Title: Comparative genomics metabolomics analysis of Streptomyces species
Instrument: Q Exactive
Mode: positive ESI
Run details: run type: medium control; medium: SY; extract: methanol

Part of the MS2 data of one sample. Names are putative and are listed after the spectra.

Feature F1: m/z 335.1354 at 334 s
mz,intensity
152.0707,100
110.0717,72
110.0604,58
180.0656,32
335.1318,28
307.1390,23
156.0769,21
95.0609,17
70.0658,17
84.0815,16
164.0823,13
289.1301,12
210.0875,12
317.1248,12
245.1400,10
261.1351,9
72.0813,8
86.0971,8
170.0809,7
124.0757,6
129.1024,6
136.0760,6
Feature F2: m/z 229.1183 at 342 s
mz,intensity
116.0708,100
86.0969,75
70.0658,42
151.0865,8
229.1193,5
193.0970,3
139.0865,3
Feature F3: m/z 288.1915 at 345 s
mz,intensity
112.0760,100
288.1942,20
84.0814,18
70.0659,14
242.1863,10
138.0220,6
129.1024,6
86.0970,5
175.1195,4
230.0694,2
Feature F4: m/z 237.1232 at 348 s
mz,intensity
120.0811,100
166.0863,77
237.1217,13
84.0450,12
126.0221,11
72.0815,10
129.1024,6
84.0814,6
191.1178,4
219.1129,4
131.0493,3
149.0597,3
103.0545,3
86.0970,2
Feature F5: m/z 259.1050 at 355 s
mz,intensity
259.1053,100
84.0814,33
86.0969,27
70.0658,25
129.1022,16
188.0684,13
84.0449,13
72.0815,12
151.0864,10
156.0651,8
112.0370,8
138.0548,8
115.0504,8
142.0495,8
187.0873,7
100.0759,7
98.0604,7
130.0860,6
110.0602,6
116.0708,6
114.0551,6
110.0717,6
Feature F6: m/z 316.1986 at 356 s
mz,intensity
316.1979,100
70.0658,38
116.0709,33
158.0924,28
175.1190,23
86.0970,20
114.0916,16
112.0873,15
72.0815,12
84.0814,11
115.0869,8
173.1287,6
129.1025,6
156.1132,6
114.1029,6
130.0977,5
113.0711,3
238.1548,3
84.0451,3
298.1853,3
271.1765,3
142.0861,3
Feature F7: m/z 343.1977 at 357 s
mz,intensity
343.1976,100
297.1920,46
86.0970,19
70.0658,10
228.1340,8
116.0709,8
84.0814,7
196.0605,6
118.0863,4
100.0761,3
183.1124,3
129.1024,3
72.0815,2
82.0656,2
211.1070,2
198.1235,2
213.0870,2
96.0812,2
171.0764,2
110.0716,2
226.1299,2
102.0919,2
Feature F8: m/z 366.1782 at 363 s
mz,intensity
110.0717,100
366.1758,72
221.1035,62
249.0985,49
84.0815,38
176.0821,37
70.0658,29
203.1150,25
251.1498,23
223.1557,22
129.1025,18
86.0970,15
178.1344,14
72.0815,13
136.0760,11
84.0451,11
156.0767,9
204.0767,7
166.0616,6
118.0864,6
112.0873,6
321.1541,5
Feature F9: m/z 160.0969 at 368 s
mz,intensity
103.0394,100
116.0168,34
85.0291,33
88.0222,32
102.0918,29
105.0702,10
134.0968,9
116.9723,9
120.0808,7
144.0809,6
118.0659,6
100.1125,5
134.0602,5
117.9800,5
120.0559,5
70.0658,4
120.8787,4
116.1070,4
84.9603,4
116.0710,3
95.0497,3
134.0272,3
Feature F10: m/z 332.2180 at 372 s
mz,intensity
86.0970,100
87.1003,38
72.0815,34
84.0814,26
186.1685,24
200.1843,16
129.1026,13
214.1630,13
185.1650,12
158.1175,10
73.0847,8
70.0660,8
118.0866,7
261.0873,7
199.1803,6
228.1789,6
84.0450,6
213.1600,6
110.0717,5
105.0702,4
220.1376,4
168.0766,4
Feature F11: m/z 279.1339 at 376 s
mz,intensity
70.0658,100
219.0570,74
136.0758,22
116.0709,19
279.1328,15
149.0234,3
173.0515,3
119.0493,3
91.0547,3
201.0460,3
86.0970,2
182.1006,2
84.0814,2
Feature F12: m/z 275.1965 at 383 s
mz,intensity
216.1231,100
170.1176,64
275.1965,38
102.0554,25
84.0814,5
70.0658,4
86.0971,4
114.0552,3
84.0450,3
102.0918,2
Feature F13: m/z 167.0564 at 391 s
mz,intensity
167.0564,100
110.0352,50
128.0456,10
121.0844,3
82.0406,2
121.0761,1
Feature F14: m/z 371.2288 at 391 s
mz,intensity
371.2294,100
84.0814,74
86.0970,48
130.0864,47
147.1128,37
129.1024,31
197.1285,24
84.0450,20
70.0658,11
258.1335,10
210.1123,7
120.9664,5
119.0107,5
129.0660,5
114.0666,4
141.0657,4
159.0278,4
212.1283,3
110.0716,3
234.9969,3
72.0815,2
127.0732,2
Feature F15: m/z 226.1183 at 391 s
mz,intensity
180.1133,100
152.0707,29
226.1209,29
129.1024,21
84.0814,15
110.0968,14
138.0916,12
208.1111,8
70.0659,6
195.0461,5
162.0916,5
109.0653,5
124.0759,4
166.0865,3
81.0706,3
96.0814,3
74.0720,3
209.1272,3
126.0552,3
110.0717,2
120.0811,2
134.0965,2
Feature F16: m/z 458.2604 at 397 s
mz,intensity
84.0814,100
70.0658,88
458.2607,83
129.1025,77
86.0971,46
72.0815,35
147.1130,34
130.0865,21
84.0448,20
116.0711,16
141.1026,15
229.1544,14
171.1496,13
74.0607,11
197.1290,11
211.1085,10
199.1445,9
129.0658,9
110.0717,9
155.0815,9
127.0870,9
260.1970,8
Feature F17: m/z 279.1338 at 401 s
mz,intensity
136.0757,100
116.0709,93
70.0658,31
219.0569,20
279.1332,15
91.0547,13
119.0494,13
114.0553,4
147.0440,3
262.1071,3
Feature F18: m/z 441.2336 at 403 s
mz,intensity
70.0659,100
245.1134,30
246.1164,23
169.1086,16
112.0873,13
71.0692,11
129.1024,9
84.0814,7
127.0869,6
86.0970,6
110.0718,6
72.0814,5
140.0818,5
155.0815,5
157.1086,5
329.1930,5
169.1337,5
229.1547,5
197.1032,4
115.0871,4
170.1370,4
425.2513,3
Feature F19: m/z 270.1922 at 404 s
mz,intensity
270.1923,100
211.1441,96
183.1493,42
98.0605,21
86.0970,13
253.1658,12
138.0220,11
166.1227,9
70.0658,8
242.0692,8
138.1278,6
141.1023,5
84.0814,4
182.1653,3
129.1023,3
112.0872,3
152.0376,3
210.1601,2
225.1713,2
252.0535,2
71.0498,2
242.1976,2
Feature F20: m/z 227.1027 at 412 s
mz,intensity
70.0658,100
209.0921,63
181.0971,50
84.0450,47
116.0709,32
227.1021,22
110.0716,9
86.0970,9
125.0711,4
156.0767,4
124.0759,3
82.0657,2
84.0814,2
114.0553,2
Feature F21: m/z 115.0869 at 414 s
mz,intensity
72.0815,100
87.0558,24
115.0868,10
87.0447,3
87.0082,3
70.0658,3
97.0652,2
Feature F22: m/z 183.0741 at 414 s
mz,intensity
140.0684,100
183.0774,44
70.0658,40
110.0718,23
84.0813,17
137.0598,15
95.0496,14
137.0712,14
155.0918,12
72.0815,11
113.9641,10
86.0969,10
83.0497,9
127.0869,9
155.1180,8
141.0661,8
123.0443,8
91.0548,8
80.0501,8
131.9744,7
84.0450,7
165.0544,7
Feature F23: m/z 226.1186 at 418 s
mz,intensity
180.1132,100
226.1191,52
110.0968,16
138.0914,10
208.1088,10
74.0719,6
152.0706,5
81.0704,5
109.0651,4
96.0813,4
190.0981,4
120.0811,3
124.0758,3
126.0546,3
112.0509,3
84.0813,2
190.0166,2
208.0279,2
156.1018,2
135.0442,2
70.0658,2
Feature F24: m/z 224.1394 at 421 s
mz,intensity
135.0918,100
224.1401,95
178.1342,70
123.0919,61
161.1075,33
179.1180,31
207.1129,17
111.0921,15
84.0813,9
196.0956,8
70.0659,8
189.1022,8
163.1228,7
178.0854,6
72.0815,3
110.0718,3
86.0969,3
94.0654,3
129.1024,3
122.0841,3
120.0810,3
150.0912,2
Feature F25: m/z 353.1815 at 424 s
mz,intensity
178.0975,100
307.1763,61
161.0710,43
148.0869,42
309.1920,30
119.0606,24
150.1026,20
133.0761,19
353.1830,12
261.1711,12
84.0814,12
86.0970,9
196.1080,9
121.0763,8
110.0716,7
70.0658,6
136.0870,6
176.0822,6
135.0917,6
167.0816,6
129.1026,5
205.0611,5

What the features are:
F1 (335.1354): Ion formula C15H19N4O5+; adduct and structure open. Class: Carboxylic acids and derivatives.
Peaks: 335.1318 precursor; 317.1248 C15H17N4O4+ loss of H2O; 289.1301 C14H17N4O3+ loss of CH2O2; 261.1351 C13H17N4O2+ loss of C2H2O3; 245.1400 C13H17N4O+ loss of C2H2O4; 210.0875 C9H12N3O3+; 180.0656 C9H10NO3+; 170.0809 C8H12NO3+; 164.0823 C8H10N3O+; 156.0769 C6H10N3O2+; 152.0707 C8H10NO2+; 136.0760 C8H10NO+; 129.1024 C6H13N2O+; 124.0757 C7H10NO+; 110.0717 C5H8N3+; 110.0604 C6H8NO+; 95.0609 C5H7N2+; 86.0971 C5H12N+; 84.0815 C5H10N+; 72.0813 C4H10N+; 70.0658 C4H8N+
F2 (229.1183): C10H17N2O4+; most likely C10H16N2O4 as [M+H]+. No structure assigned. Class: Carboxylic acids and derivatives.
Candidates for C10H16N2O4 [M+H]+, with the chance of each: Pyroglutamylvaline, CC(C)C(NC(=O)C1CCC(=O)N1)C(=O)O: 23%; Hydroxyprolyl-Proline, O=C(O)C1CCCN1C(=O)C1CC(O)CN1: 3%; CC(C)C(N)C(=O)N1C(=O)CCC1C(=O)O: 3%; none of these: 71%
Peaks: 229.1193 precursor; 151.0865 C8H11N2O+ loss of C2H6O3; 116.0708 C5H10NO2+; 86.0969 C5H12N+; 70.0658 C4H8N+
F3 (288.1915): C13H26N3O4+; most likely C13H25N3O4 as [M+H]+. No structure assigned. Class: Carboxylic acids and derivatives. Estimated probability 0.98.
Peaks: 288.1942 precursor; 242.1863 C12H24N3O2+ loss of CH2O2; 129.1024 C6H13N2O+; 112.0760 C6H10NO+; 86.0970 C5H12N+; 84.0814 C5H10N+; 70.0659 C4H8N+
F4 (237.1232): C12H17N2O3+; most likely C12H16N2O3 as [M+H]+. No structure assigned. Class: Carboxylic acids and derivatives. Estimated probability 0.98.
Candidates for C12H16N2O3 [M+H]+, with the chance of each: Ala-phe, CC(N)C(=O)NC(Cc1ccccc1)C(=O)O: 30%; none of these: 70%
Peaks: 237.1217 precursor; 191.1178 C11H15N2O+ loss of CH2O2; 166.0863 C9H12NO2+ loss of C3H5NO; 129.1024 C6H13N2O+; 120.0811 C8H10N+; 84.0814 C5H10N+; 84.0450 C4H6NO+; 72.0815 C4H10N+
F5 (259.1050): C12H16N2NaO3+; most likely C12H16N2O3 as [M+Na]+. No structure assigned.
Peaks: 259.1053 precursor; 188.0684 C9H11NNaO2+ loss of C3H5NO; 187.0873 C11H11N2O+ loss of CH5NaO2; 156.0651 C7H10NO3+; 151.0864 C8H11N2O+; 142.0495 C6H8NO3+; 138.0548 C7H8NO2+; 130.0860 C6H12NO2+; 129.1022 C6H13N2O+; 116.0708 C5H10NO2+; 115.0504 C4H7N2O2+; 114.0551 C5H8NO2+; 112.0370 C3H7NNaO2+; 110.0602 C6H8NO+; 100.0759 C5H10NO+; 98.0604 C5H8NO+; 86.0969 C5H12N+; 84.0814 C5H10N+; 84.0449 C4H6NO+; 72.0815 C4H10N+; 70.0658 C4H8N+
F6 (316.1986): Level 3: related to the [M+H]+ ion of Arg-C5:0, CCCCC(=O)NC(CCCNC(=N)N)C(=O)O, with +C2H3NO (+57.0215 Da). Ion C13H26N5O4+, neutral C13H25N5O4. The formula is firmer than the structure.
Peaks: 316.1979 precursor; 238.1548 C12H20N3O2+ loss of CH6N2O2; 175.1190 C6H15N4O2+; 158.0924 C6H12N3O2+; 142.0861 C7H12NO2+; 130.0977 C5H12N3O+; 129.1025 C6H13N2O+; 116.0709 C5H10NO2+; 115.0869 C5H11N2O+; 114.1029 C5H12N3+; 114.0916 C6H12NO+; 113.0711 C5H9N2O+; 112.0873 C5H10N3+; 84.0814 C5H10N+; 72.0815 C4H10N+; 70.0658 C4H8N+
F7 (343.1977): C15H27N4O5+; most likely C15H26N4O5 as [M+H]+. No structure assigned.
Candidates for C15H26N4O5 [M+H]+, with the chance of each: Leu-Asn-Pro, CC(C)CC(N)C(=O)NC(CC(N)=O)C(=O)N1CCCC1C(=O)O: 21%; Ile-Asn-Pro, CCC(C)C(N)C(=O)NC(CC(N)=O)C(=O)N1CCCC1C(=O)O: 12%; Asn-Ile-Pro, CCC(C)C(NC(=O)C(N)CC(N)=O)C(=O)N1CCCC1C(=O)O: 4%; none of these: 63%
Peaks: 343.1976 precursor; 297.1920 C14H25N4O3+ loss of CH2O2; 228.1340 C10H18N3O3+; 213.0870 C9H13N2O4+; 198.1235 C9H16N3O2+; 196.0605 C9H10NO4+; 183.1124 C9H15N2O2+; 129.1024 C6H13N2O+; 118.0863 C5H12NO2+; 116.0709 C5H10NO2+; 100.0761 C5H10NO+; 96.0812 C6H10N+; 86.0970 C5H12N+; 84.0814 C5H10N+; 82.0656 C5H8N+; 72.0815 C4H10N+; 70.0658 C4H8N+
F8 (366.1782): Level 4: C16H23N5O5 | [M+H]+.
Peaks: 366.1758 precursor; 251.1498 C12H19N4O2+; 249.0985 C11H13N4O3+; 223.1557 C11H19N4O+; 221.1035 C10H13N4O2+; 204.0767 C10H10N3O2+; 203.1150 C7H15N4O3+; 178.1344 C10H16N3+; 176.0821 C9H10N3O+; 166.0616 C7H8N3O2+; 156.0767 C6H10N3O2+; 136.0760 C8H10NO+; 129.1025 C6H13N2O+; 118.0864 C5H12NO2+; 112.0873 C5H10N3+; 110.0717 C5H8N3+; 86.0970 C5H12N+; 84.0815 C5H10N+; 84.0451 C4H6NO+; 72.0815 C4H10N+; 70.0658 C4H8N+
F9 (160.0969): Ion formula C7H14NO3+; adduct and structure open. Estimated probability 0.99.
Peaks: 103.0394 C4H7O3+ loss of C3H7N; 102.0918 C5H12NO+ loss of C2H2O2; 85.0291 C4H5O2+ loss of C3H9NO
F10 (332.2180): C15H30N3O5+; most likely C15H29N3O5 as [M+H]+. No structure assigned. Estimated probability 0.97.
Peaks: 213.1600 C11H21N2O2+; 199.1803 C11H23N2O+; 185.1650 C10H21N2O+; 158.1175 C8H16NO2+; 129.1026 C6H13N2O+; 118.0866 C5H12NO2+; 110.0717 C5H8N3+; 105.0702 C8H9+; 86.0970 C5H12N+; 84.0814 C5H10N+; 84.0450 C4H6NO+; 72.0815 C4H10N+; 70.0660 C4H8N+
F11 (279.1339): C14H19N2O4+; most likely C14H18N2O4 as [M+H]+. No structure assigned. Class: Carboxylic acids and derivatives. Estimated probability 0.94.
Peaks: 279.1328 precursor; 136.0758 C8H10NO+; 116.0709 C5H10NO2+; 70.0658 C4H8N+
F12 (275.1965): Ion formula C13H27N2O4+; adduct and structure open. Estimated probability 0.98.
Candidates for C13H27N2O4 [M]+, with the chance of each: CC(C)CC(NC(=O)CC(O)C[N+](C)(C)C)C(=O)O (in silico): 11%; CCC(C)C(NC(=O)CC(O)C[N+](C)(C)C)C(=O)O (in silico): 7%; none of these: 82%
Peaks: 275.1965 precursor; 216.1231 C10H18NO4+ loss of C3H9N; 170.1176 C9H16NO2+; 102.0554 C4H8NO2+; 86.0971 C5H12N+; 84.0814 C5H10N+; 70.0658 C4H8N+
F13 (167.0564): C6H7N4O2+; most likely C6H6N4O2 as [M+H]+. No structure assigned. Class: Imidazopyrimidines.
Candidates for C6H6N4O2 [M+H]+, with the chance of each: 1-Methylxanthine, Cn1c(=O)[nH]c2nc[nH]c2c1=O: 46%; 3-imino-5-methylpyrrolo[3,4-c]pyrazole-4,6-diol, Cn1c(O)c2c(c1O)C(=N)N=N2: 7%; 2-methoxy-1,7-dihydropurin-6-one, COc1nc2nc[nH]c2c(=O)[nH]1: 4%; none of these: 43%
Peaks: 167.0564 precursor; 128.0456 C4H6N3O2+ loss of C2HN; 110.0352 C4H4N3O+ loss of C2H3NO
F14 (371.2288): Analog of PyroGlu-Pro-Lys (NCCCCC(NC(=O)C1CCCN1C(=O)C1CCC(=O)N1)C(=O)O); mass difference +16.0313, +CH4. That gives C17H30N4O5 ([M+H]+). The formula is firmer than the structure.
Peaks: 371.2294 precursor; 197.1285 C10H17N2O2+; 147.1128 C6H15N2O2+; 130.0864 C6H12NO2+; 129.1024 C6H13N2O+; 86.0970 C5H12N+; 84.0814 C5H10N+; 84.0450 C4H6NO+; 70.0658 C4H8N+
F15 (226.1183): C10H16N3O3+; most likely C10H15N3O3 as [M+H]+. No structure assigned.
Peaks: 226.1209 precursor; 180.1133 C9H14N3O+ loss of CH2O2; 152.0707 C8H10NO2+ loss of C2H6N2O; 138.0916 C8H12NO+ loss of C2H4N2O2; 129.1024 C6H13N2O+ loss of C4H3NO2; 110.0968 C7H12N+; 109.0653 C7H9O+; 84.0814 C5H10N+; 70.0659 C4H8N+
F16 (458.2604): C20H36N5O7+; most likely C20H35N5O7 as [M+H]+. No structure assigned. Estimated probability 0.95.
Peaks: 458.2607 precursor; 260.1970 C12H26N3O3+; 229.1544 C11H21N2O3+; 211.1085 C10H15N2O3+; 199.1445 C10H19N2O2+; 197.1290 C10H17N2O2+; 171.1496 C9H19N2O+; 155.0815 C7H11N2O2+; 147.1130 C6H15N2O2+; 141.1026 C7H13N2O+; 130.0865 C6H12NO2+; 129.1025 C6H13N2O+; 129.0658 C5H9N2O2+; 127.0870 C6H11N2O+; 116.0711 C5H10NO2+; 110.0717 C5H8N3+; 86.0971 C5H12N+; 84.0814 C5H10N+; 84.0448 C4H6NO+; 74.0607 C3H8NO+; 72.0815 C4H10N+; 70.0658 C4H8N+
F17 (279.1338): Neutral formula C14H18N2O4 ([M+H]+); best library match tyrosyl-proline, SMILES NC(Cc1ccc(O)cc1)C(=O)N1CCCC1C(=O)O. Compound class: Organic acids and derivatives > Carboxylic acids and derivatives.
Peaks: 279.1332 precursor; 262.1071 C14H16NO4+ loss of NH3; 147.0440 C9H7O2+; 136.0757 C8H10NO+ tyrosine immonium; 119.0494 C8H7O+; 116.0709 C5H10NO2+; 114.0553 C5H8NO2+; 91.0547 C7H7+ benzyl/tropylium; 70.0658 C4H8N+ pyrrolinium (proline/pyrrolidine immonium)
F18 (441.2336): C20H33N4O7+; most likely C20H32N4O7 as [M+H]+. No structure assigned. Estimated probability 0.99.
Peaks: 246.1164 C17H14N2+•; 245.1134 C10H17N2O5+; 229.1547 C11H21N2O3+; 169.1337 C9H17N2O+; 169.1086 C7H13N4O+; 157.1086 C6H13N4O+; 155.0815 C7H11N2O2+; 140.0818 C6H10N3O+; 129.1024 C6H13N2O+; 127.0869 C6H11N2O+; 115.0871 C5H11N2O+; 112.0873 C5H10N3+; 110.0718 C5H8N3+; 86.0970 C5H12N+; 84.0814 C5H10N+; 72.0814 C4H10N+; 70.0659 C4H8N+
F19 (270.1922): C12H24N5O2+; most likely C12H23N5O2 as [M+H]+. No structure assigned. Class: Carboxylic acids and derivatives.
Candidates for C12H23N5O2 [M+H]+, with the chance of each: cyclo(L-Leu-Arg), CC(C)CC1NC(=O)C(CCCNC(=N)N)NC1=O: 44%; CCC(C)C1NC(=O)C(CCCNC(=N)N)NC1=O (in silico): 7%; none of these: 49%
Peaks: 270.1923 precursor; 253.1658 C12H21N4O2+ loss of NH3; 211.1441 C11H19N2O2+ loss of CH5N3; 183.1493 C10H19N2O+ loss of C2H5N3O; 166.1227 C10H16NO+; 141.1023 C7H13N2O+; 138.1278 C9H16N+; 98.0605 C5H8NO+; 86.0970 C5H12N+; 84.0814 C5H10N+; 70.0658 C4H8N+
F20 (227.1027): C10H14N2O4, seen as [M+H]+. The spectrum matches PyroGlu-Pro, C1CC(=O)NC1C(=O)N1CCCC1C(=O)O (MSI level 2). Class: Organic acids and derivatives / Carboxylic acids and derivatives.
Peaks: 227.1021 precursor; 209.0921 C10H13N2O3+ loss of H2O; 181.0971 C9H13N2O2+ loss of CH2O2; 125.0711 C6H9N2O+; 116.0709 C5H10NO2+; 86.0970 C5H12N+; 84.0814 C5H10N+; 84.0450 C4H6NO+; 70.0658 C4H8N+ pyrrolinium (proline/pyrrolidine immonium)
F21 (115.0869): Ion formula C5H11N2O+; adduct and structure open. Estimated probability 0.96.
Peaks: 115.0868 precursor; 87.0558 C3H7N2O+ loss of C2H4; 72.0815 C4H10N+ loss of HNCO
F22 (183.0741): Ion formula C6H12N2NaO3+; adduct and structure open. Another ion of the same compound would help confirm this. Estimated probability 0.93.
Peaks: 141.0661 C6H9N2O2+ loss of H3NaO; 140.0684 C5H11NNaO2+ loss of HNCO; 95.0496 C6H7O+ loss of H5N2NaO2; 86.0969 C5H12N+ loss of CNNaO3; 84.0813 C5H10N+ loss of CH2NNaO3; 84.0450 C4H6NO+ loss of C2H6NNaO2; 83.0497 C5H7O+; 80.0501 C5H6N+; 72.0815 C4H10N+; 70.0658 C4H8N+
F23 (226.1186): C10H16N3O3+; most likely C10H15N3O3 as [M+H]+. No structure assigned.
Peaks: 226.1191 precursor; 208.1088 C10H14N3O2+ loss of H2O; 180.1132 C9H14N3O+ loss of CH2O2; 152.0706 C8H10NO2+ loss of C2H6N2O; 138.0914 C8H12NO+ loss of C2H4N2O2; 110.0968 C7H12N+; 109.0651 C7H9O+; 81.0704 C6H9+
F24 (224.1394): C11H18N3O2+; most likely C11H17N3O2 as [M+H]+. No structure assigned. Class: Carboxylic acids and derivatives.
Peaks: 224.1401 precursor; 207.1129 C11H15N2O2+ loss of NH3; 189.1022 C11H13N2O+ loss of H2O + NH3; 179.1180 C10H15N2O+ loss of CH3NO; 178.1342 C10H16N3+ loss of CH2O2; 163.1228 C10H15N2+ loss of CH3NO2; 161.1075 C10H13N2+ loss of CH5NO2; 135.0918 C8H11N2+ loss of C3H7NO2; 123.0919 C7H11N2+; 111.0921 C6H11N2+; 84.0813 C5H10N+; 70.0659 C4H8N+
F25 (353.1815): C16H25N4O5+; most likely C16H24N4O5 as [M+H]+. No structure assigned. Class: Carboxylic acids and derivatives. Estimated probability 0.95.
Peaks: 353.1830 precursor; 309.1920 C15H25N4O3+ loss of CO2; 307.1763 C15H23N4O3+ loss of CH2O2; 205.0611 C10H9N2O3+; 196.1080 C9H14N3O2+; 178.0975 C9H12N3O+; 176.0822 C9H10N3O+; 167.0816 C8H11N2O2+; 161.0710 C9H9N2O+; 150.1026 C8H12N3+; 148.0869 C8H10N3+; 136.0870 C7H10N3+; 135.0917 C8H11N2+; 133.0761 C8H9N2+; 129.1026 C6H13N2O+; 121.0763 C7H9N2+; 119.0606 C7H7N2+; 110.0716 C5H8N3+; 86.0970 C5H12N+; 84.0814 C5H10N+; 70.0658 C4H8N+
